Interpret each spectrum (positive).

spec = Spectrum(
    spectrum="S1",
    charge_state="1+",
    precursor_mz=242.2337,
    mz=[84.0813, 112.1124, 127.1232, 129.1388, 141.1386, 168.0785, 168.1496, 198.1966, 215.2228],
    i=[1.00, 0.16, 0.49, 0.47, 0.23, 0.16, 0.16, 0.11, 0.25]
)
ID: Ion C12H28N5+, likely [M+H]+ of C12H27N5; structure open. Likely class: Organonitrogen compounds. Retention 1.1 min.
Candidates for C12H27N5 [M+H]+, with the chance of each: N#CCNCCCNCCCCNCCCN (in silico) 17% | other 83%
Peak formulas, by exact mass: 84.0813 = C5H10N+ | 112.1124 = C7H14N+ | 127.1232 = C7H15N2+ | 129.1388 = C7H17N2+ | 141.1386 = C8H17N2+ | 168.1496 = C9H18N3+ | 198.1966 = C11H24N3+ | 215.2228 = C11H27N4+

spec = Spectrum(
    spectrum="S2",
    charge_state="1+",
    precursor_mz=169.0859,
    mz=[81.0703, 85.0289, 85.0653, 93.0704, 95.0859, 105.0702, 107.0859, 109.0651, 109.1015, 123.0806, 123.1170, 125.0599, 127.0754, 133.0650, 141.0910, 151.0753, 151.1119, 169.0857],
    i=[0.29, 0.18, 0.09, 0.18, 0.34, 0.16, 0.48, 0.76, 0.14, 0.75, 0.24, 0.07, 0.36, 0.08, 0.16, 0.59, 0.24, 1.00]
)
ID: Ion formula C9H13O3+; adduct and structure open. Retention 4.8 min.
Candidates for C9H12O3 [M+H]+, with the chance of each: 3-methyl-2-(3-oxobutyl)-2H-furan-5-one, CC(=O)CCC1OC(=O)C=C1C 18% | Epoxyoxophorone, CC1(C)CC(=O)C2OC2(C)C1=O 4% | 2-(3-oxobutyl)cyclopentane-1,3-dione, CC(=O)CCC1C(=O)CCC1=O 3% | CC(=O)CCC1=C(C)COC1=O (in silico) 3% | other 72%
Peak formulas, by exact mass: 81.0703 = C6H9+ | 85.0289 = C4H5O2+ | 85.0653 = C5H9O+ | 93.0704 = C7H9+ | 95.0859 = C7H11+ | 105.0702 = C8H9+ | 107.0859 = C8H11+ | 109.0651 = C7H9O+ | 123.0806 = C8H11O+ | 125.0599 = C7H9O2+ | 127.0754 = C7H11O2+ | 133.0650 = C9H9O+ | 141.0910 = C8H13O2+ | 151.0753 = C9H11O2+ | 169.0857 = C9H13O3+ precursor

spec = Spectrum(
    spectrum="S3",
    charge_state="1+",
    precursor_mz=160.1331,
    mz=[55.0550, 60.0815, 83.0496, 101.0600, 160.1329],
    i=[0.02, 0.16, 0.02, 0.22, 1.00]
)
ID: Ion formula C8H18NO2+; adduct and structure open. Retention 1.0 min.
Peak formulas, by exact mass: 55.0550 = C4H7+ | 60.0815 = C3H10N+ | 83.0496 = C5H7O+ | 101.0600 = C5H9O2+ | 160.1329 = C8H18NO2+ precursor

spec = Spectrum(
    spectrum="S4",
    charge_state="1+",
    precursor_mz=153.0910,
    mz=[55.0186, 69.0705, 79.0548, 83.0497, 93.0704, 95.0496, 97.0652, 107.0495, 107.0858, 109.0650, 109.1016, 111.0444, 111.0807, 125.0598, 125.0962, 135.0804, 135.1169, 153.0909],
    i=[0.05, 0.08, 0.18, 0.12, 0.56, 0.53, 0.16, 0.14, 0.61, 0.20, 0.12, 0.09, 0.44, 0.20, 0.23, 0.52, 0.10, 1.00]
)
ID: Ion formula C9H13O2+; adduct and structure open. Retention 4.9 min.
Peak formulas, by exact mass: 55.0186 = C3H3O+ | 69.0705 = C5H9+ | 79.0548 = C6H7+ | 83.0497 = C5H7O+ | 93.0704 = C7H9+ | 95.0496 = C6H7O+ | 97.0652 = C6H9O+ | 107.0495 = C7H7O+ | 107.0858 = C8H11+ | 109.0650 = C7H9O+ | 109.1016 = C8H13+ | 111.0444 = C6H7O2+ | 111.0807 = C7H11O+ | 125.0598 = C7H9O2+ | 125.0962 = C8H13O+ | 135.0804 = C9H11O+ | 153.0909 = C9H13O2+ precursor

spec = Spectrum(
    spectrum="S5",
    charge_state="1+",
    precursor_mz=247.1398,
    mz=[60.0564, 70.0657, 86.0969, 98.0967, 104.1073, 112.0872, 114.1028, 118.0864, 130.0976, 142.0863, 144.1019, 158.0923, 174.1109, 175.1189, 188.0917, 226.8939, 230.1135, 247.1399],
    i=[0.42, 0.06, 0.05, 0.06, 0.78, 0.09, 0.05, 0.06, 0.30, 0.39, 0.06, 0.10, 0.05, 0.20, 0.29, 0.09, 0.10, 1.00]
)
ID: Ion C9H19N4O4+, likely [M+H]+ of C9H18N4O4; structure open. Retention 1.1 min.
Candidates for C9H18N4O4 [M+H]+, with the chance of each: Octopine, CC(NC(CCCNC(=N)N)C(=O)O)C(=O)O 45% | other 55%
Peak formulas, by exact mass: 70.0657 = C4H8N+ | 86.0969 = C5H12N+ | 98.0967 = C6H12N+ | 104.1073 = C5H14NO+ | 112.0872 = C5H10N3+ | 114.1028 = C5H12N3+ | 118.0864 = C5H12NO2+ | 130.0976 = C5H12N3O+ | 142.0863 = C7H12NO2+ | 144.1019 = C7H14NO2+ | 158.0923 = C6H12N3O2+ | 175.1189 = C6H15N4O2+ | 188.0917 = C8H14NO4+ | 230.1135 = C9H16N3O4+ | 247.1399 = C9H19N4O4+ precursor

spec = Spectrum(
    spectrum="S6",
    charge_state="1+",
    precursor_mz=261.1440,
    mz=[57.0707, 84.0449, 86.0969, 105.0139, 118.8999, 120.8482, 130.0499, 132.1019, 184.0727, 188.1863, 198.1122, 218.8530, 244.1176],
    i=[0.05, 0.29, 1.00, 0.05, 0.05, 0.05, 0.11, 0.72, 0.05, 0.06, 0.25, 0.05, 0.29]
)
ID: [M+H]+ of gamma-Glutamylleucine (C11H20N2O5); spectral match. CC(C)CC(NC(=O)CCC(N)C(=O)O)C(=O)O Isomers are not excluded. Compound class: Organic acids and derivatives > Carboxylic acids and derivatives. Retention 2.7 min.
Peak formulas, by exact mass: 84.0449 = C4H6NO+ | 86.0969 = C5H12N+ | 130.0499 = C5H8NO3+ | 132.1019 = C6H14NO2+ | 198.1122 = C10H16NO3+

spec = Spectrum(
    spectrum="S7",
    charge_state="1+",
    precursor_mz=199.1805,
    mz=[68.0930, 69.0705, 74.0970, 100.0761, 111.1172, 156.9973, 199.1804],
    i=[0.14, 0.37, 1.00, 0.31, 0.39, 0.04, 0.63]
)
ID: Ion formula probably C11H23N2O+. Retention 3.8 min.
Candidates for C11H22N2O [M+H]+, with the chance of each: N-(2,2,6,6-tetramethylpiperidin-4-yl)acetamide, CC(=O)NC1CC(C)(C)NC(C)(C)C1 7% | 3-cyclohexyl-1,1-diethylurea, CCN(CC)C(=O)NC1CCCCC1 5% | other 88%
Peak formulas, by exact mass: 69.0705 = C5H9+ | 74.0970 = C4H12N+ | 100.0761 = C5H10NO+ | 111.1172 = C8H15+ | 199.1804 = C11H23N2O+ precursor

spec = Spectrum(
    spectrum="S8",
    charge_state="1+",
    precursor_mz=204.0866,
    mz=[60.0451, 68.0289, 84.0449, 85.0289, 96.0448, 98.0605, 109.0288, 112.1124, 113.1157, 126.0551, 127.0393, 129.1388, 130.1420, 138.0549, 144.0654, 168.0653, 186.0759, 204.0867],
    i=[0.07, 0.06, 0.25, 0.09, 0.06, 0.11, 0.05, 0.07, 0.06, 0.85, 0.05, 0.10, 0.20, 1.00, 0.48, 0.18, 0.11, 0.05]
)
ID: Neutral formula C8H15NO6 ([M+H-H2O]+); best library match N-acetylglucosamine, SMILES CC(O)=NC1C(O)OC(CO)C(O)C1O. Could also be N-Acetyl-D-Mannosamine (CC(O)=NC(C=O)C(O)C(O)C(O)CO). Retention 1.2 min.
Peak formulas, by exact mass: 60.0451 = C2H6NO+ | 84.0449 = C4H6NO+ | 96.0448 = C5H6NO+ | 98.0605 = C5H8NO+ | 109.0288 = C6H5O2+ | 126.0551 = C6H8NO2+ | 127.0393 = C6H7O3+ | 138.0549 = C7H8NO2+ | 144.0654 = C6H10NO3+ | 168.0653 = C8H10NO3+ | 186.0759 = C8H12NO4+ | 204.0867 = C8H14NO5+ precursor

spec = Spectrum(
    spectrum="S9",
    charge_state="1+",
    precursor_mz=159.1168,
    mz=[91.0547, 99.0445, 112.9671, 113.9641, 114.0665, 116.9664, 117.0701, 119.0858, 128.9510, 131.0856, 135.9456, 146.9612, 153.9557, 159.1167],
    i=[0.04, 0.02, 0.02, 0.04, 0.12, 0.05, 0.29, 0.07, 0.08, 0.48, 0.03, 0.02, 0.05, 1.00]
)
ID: Ion formula C12H15+; adduct and structure open. Retention 1.8 min.
Peak formulas, by exact mass: 91.0547 = C7H7+ | 117.0701 = C9H9+ | 119.0858 = C9H11+ | 131.0856 = C10H11+ | 159.1167 = C12H15+ precursor

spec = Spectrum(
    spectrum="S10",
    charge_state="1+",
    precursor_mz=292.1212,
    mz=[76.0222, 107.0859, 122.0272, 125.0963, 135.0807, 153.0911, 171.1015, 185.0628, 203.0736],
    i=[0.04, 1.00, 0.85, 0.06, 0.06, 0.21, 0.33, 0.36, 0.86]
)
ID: Ion C12H22NO5S+, likely [M+H]+ of C12H21NO5S; structure open. Likely class: Carboxylic acids and derivatives. Retention 4.8 min.
Peak formulas, by exact mass: 76.0222 = C2H6NS+ | 107.0859 = C8H11+ | 122.0272 = C3H8NO2S+ | 125.0963 = C8H13O+ | 135.0807 = C9H11O+ | 153.0911 = C9H13O2+ | 171.1015 = C9H15O3+ | 185.0628 = C9H13O2S+ | 203.0736 = C9H15O3S+

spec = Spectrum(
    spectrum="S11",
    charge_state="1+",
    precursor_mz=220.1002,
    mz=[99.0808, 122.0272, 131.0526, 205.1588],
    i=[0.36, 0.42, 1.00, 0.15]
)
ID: Ion C9H18NO3S+, likely [M+H]+ of C9H17NO3S; structure open. Retention 3.0 min.
Candidates for C9H17NO3S [M+H]+, with the chance of each: 2-(hexanoylamino)-3-sulfanylpropanoic acid, CCCCCC(=O)NC(CS)C(=O)O 11% | 2-amino-3-(2-methyl-4-oxopentan-2-yl)sulfanylpropanoic acid, CC(=O)CC(C)(C)SCC(N)C(=O)O 5% | other 84%
Peak formulas, by exact mass: 99.0808 = C6H11O+ | 122.0272 = C3H8NO2S+ | 131.0526 = C6H11OS+

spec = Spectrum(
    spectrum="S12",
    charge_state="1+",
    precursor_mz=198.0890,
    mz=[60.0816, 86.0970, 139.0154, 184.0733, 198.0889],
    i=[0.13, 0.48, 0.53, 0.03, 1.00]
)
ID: Ion formula C8H17KNO2+; adduct and structure open. Another ion of the same compound would help confirm this. Retention 1.0 min.
Peak formulas, by exact mass: 60.0816 = C3H10N+ | 86.0970 = C5H12N+ | 139.0154 = C5H8KO2+ | 184.0733 = C7H15KNO2+ | 198.0889 = C8H17KNO2+ precursor

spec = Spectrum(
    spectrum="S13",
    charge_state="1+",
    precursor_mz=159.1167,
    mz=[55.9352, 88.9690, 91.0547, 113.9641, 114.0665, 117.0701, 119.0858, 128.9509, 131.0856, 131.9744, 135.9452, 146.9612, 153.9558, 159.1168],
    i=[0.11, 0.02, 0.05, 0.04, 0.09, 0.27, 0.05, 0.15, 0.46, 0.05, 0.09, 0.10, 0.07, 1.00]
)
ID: Ion formula C12H15+; adduct and structure open. Retention 1.2 min.
Peak formulas, by exact mass: 91.0547 = C7H7+ | 117.0701 = C9H9+ | 119.0858 = C9H11+ | 131.0856 = C10H11+ | 159.1168 = C12H15+ precursor

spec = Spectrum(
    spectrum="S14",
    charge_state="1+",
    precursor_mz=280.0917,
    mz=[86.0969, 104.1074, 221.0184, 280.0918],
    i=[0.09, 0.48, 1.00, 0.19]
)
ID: Best structure, with high confidence: Glycero-3-phosphocholine, C[N+](C)(C)CCOP(=O)([O-])OCC(O)CO (C8H20NO6P, [M+Na]+). Likely class: Glycerophospholipids. Retention 1.1 min.
Candidates for C8H20NO6P [M+Na]+, with the chance of each: Glycero-3-phosphocholine, C[N+](C)(C)CCOP(=O)([O-])OCC(O)CO 98% | other 2%
Peak formulas, by exact mass: 86.0969 = C5H12N+ | 104.1074 = C5H14NO+ choline | 221.0184 = C5H11NaO6P+ (*CCOP(=O)([O-])OCC(O)CO) | 280.0918 = C8H20NNaO6P+ precursor

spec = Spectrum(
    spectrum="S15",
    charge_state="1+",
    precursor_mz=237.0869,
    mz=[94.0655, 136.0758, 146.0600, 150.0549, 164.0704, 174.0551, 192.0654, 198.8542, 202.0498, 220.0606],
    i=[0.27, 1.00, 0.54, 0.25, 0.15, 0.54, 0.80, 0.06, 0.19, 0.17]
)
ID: Formylkynurenine, C11H12N2O4, [M+H]+, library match (level 2). SMILES NC(CC(=O)c1ccccc1NC=O)C(=O)O. Retention 1.7 min.
Peak formulas, by exact mass: 94.0655 = C6H8N+ | 136.0758 = C8H10NO+ | 146.0600 = C9H8NO+ | 150.0549 = C8H8NO2+ (*C(=O)c1ccccc1NC=O) | 164.0704 = C9H10NO2+ (*CC(=O)c1ccccc1NC=O) | 174.0551 = C10H8NO2+ | 192.0654 = C10H10NO3+ | 202.0498 = C11H8NO3+ | 220.0606 = C11H10NO4+

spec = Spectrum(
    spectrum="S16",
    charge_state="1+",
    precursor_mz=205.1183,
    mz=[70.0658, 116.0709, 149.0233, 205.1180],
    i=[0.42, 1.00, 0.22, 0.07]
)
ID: Ion C8H17N2O4+, likely [M+H]+ of C8H16N2O4; structure open. Likely class: Carboxylic acids and derivatives. Retention 1.5 min.
Peak formulas, by exact mass: 70.0658 = C4H8N+ | 116.0709 = C5H10NO2+ | 205.1180 = C8H17N2O4+ precursor

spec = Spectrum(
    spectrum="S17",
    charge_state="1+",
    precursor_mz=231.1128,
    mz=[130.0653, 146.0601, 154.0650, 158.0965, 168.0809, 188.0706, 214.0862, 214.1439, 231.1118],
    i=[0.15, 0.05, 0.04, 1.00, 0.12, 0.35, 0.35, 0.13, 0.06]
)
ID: Tetrahydroharman-3-carboxylic acid, C13H14N2O2, [M+H]+, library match (level 2). SMILES CC1NC(C(=O)O)Cc2c1[nH]c1ccccc21. Compound class: Alkaloids and derivatives > Harmala alkaloids. Retention 4.8 min.
Peak formulas, by exact mass: 130.0653 = C9H8N+ indolylmethyl (quinolinium) | 146.0601 = C9H8NO+ | 154.0650 = C11H8N+ | 158.0965 = C11H12N+ | 168.0809 = C12H10N+ | 188.0706 = C11H10NO2+ | 214.0862 = C13H12NO2+ | 231.1118 = C13H15N2O2+ precursor

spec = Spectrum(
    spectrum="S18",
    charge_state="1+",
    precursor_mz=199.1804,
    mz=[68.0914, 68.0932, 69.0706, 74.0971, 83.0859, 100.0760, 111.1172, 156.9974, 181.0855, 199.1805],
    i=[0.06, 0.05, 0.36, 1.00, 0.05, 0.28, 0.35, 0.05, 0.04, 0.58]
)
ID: Ion formula probably C11H23N2O+. Retention 2.7 min.
Candidates for C11H22N2O [M+H]+, with the chance of each: N-(2,2,6,6-tetramethylpiperidin-4-yl)acetamide, CC(=O)NC1CC(C)(C)NC(C)(C)C1 7% | 3-cyclohexyl-1,1-diethylurea, CCN(CC)C(=O)NC1CCCCC1 5% | other 88%
Peak formulas, by exact mass: 69.0706 = C5H9+ | 74.0971 = C4H12N+ | 83.0859 = C6H11+ | 100.0760 = C5H10NO+ | 111.1172 = C8H15+ | 199.1805 = C11H23N2O+ precursor

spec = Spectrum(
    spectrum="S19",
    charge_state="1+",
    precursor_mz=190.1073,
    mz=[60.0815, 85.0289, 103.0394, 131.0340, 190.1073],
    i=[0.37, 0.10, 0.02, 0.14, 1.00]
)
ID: Ion formula C8H16NO4+; adduct and structure open. Retention 1.0 min.
Peak formulas, by exact mass: 60.0815 = C3H10N+ | 85.0289 = C4H5O2+ | 103.0394 = C4H7O3+ | 131.0340 = C5H7O4+ | 190.1073 = C8H16NO4+ precursor

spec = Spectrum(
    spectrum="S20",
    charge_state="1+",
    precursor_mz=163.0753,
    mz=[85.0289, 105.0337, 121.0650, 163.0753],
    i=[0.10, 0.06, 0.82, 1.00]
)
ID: Ion formula C10H11O2+; adduct and structure open. Retention 1.2 min.
Peak formulas, by exact mass: 85.0289 = C4H5O2+ | 105.0337 = C7H5O+ | 121.0650 = C8H9O+ | 163.0753 = C10H11O2+ precursor

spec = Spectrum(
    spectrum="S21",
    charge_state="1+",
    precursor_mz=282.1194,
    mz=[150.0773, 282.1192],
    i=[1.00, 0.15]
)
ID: Ion formula C11H16N5O4+; adduct and structure open. Retention 2.9 min.
Peak formulas, by exact mass: 150.0773 = C6H8N5+ | 282.1192 = C11H16N5O4+ precursor

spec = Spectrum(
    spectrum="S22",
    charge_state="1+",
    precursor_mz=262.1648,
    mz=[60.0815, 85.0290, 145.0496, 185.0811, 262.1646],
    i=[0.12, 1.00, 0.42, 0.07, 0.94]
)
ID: CAR 5:0;O, C12H23NO5, [M+H]+; acylcarnitine by its class-specific fragments. Retention 1.4 min.
Peak formulas, by exact mass: 60.0815 = C3H10N+ | 85.0290 = C4H5O2+ | 145.0496 = C6H9O4+ | 185.0811 = C9H13O4+ | 262.1646 = C12H24NO5+ precursor

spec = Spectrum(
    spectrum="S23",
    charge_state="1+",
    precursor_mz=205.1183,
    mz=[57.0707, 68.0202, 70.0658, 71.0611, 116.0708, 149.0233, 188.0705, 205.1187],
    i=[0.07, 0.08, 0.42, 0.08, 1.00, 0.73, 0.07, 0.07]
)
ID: Ion C8H17N2O4+, likely [M+H]+ of C8H16N2O4; structure open. Likely class: Carboxylic acids and derivatives. Retention 2.0 min.
Peak formulas, by exact mass: 57.0707 = C4H9+ | 70.0658 = C4H8N+ | 71.0611 = C3H7N2+ | 116.0708 = C5H10NO2+ | 205.1187 = C8H17N2O4+ precursor

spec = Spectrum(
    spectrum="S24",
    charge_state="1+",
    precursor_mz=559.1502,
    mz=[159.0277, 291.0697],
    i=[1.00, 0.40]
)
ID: Ion formula C20H24N8NaO10+; adduct and structure open. Another ion of the same compound would help confirm this. Retention 1.3 min.

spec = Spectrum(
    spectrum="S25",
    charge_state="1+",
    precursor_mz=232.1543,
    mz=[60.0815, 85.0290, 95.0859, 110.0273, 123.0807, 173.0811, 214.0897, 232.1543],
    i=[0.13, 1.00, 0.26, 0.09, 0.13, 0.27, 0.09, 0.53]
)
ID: Lipid: CAR 4:0 (C11H21NO4, [M+H]+). Retention 1.7 min.
Peak formulas, by exact mass: 60.0815 = C3H10N+ | 85.0290 = C4H5O2+ | 95.0859 = C7H11+ | 123.0807 = C8H11O+ | 173.0811 = C8H13O4+ | 232.1543 = C11H22NO4+ precursor

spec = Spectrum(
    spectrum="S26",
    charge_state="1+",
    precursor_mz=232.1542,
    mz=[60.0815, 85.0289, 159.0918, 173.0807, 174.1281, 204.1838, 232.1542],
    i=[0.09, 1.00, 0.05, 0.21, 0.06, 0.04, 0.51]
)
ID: acylcarnitine; CAR 4:0; C11H21NO4; [M+H]+. Retention 2.2 min.
Peak formulas, by exact mass: 60.0815 = C3H10N+ | 85.0289 = C4H5O2+ | 173.0807 = C8H13O4+ | 232.1542 = C11H22NO4+ precursor

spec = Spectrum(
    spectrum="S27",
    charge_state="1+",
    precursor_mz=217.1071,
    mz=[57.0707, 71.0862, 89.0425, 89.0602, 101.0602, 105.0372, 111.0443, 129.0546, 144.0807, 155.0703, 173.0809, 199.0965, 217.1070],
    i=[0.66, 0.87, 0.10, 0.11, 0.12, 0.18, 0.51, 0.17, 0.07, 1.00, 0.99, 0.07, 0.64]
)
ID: Ion formula probably C10H17O5+. Retention 1.2 min.
Peak formulas, by exact mass: 57.0707 = C4H9+ | 71.0862 = C5H11+ | 89.0602 = C4H9O2+ | 101.0602 = C5H9O2+ | 111.0443 = C6H7O2+ | 129.0546 = C6H9O3+ | 155.0703 = C8H11O3+ | 173.0809 = C8H13O4+ | 199.0965 = C10H15O4+ | 217.1070 = C10H17O5+ precursor

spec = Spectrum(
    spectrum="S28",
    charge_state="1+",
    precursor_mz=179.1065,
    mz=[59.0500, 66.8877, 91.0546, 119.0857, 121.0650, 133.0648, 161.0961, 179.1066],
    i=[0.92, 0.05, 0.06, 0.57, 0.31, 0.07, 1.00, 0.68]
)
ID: Ion C11H15O2+, likely [M+H]+ of C11H14O2; structure open. Retention 1.1 min.
Candidates for C11H14O2 [M+H]+, with the chance of each: 1-[4-(2-hydroxypropan-2-yl)phenyl]ethanone, CC(=O)c1ccc(C(C)(C)O)cc1 31% | 1-[3-(2-hydroxypropan-2-yl)phenyl]ethanone, CC(=O)c1cccc(C(C)(C)O)c1 8% | other 61%
Peak formulas, by exact mass: 59.0500 = C3H7O+ | 91.0546 = C7H7+ | 119.0857 = C9H11+ | 121.0650 = C8H9O+ | 133.0648 = C9H9O+ | 161.0961 = C11H13O+ | 179.1066 = C11H15O2+ precursor

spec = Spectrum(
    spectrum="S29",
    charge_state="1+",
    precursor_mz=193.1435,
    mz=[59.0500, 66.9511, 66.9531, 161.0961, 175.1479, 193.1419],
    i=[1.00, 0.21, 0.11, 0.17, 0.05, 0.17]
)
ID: Ion C9H21O4+, likely [M+H]+ of C9H20O4; structure open. Likely class: Organooxygen compounds. Retention 4.4 min.
Candidates for C9H20O4 [M+H]+, with the chance of each: 2-[2-(2-hydroxypropoxy)propoxy]propan-1-ol, CC(O)COC(C)COC(C)CO 22% | 3-[3-(3-hydroxypropoxy)propoxy]propan-1-ol, OCCCOCCCOCCCO 8% | 1-[2-(2-hydroxypropoxy)propoxy]propan-2-ol, CC(O)COCC(C)OCC(C)O 3% | other 67%
Peak formulas, by exact mass: 59.0500 = C3H7O+ | 193.1419 = C9H21O4+ precursor

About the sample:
Organism listed for the study: Bathymodiolus antarcticus|1684310
MS platform: Q Exactive
Preparation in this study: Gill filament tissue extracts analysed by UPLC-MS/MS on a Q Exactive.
Study design: Spatial metabolomics of deep-sea mussel gill tissue hosting intracellular symbiotic bacteria. The UPLC-MS/MS assay profiles gill filament extracts from several Bathymodiolus and related mussel species, alongside blanks.
Material: gill filament
Data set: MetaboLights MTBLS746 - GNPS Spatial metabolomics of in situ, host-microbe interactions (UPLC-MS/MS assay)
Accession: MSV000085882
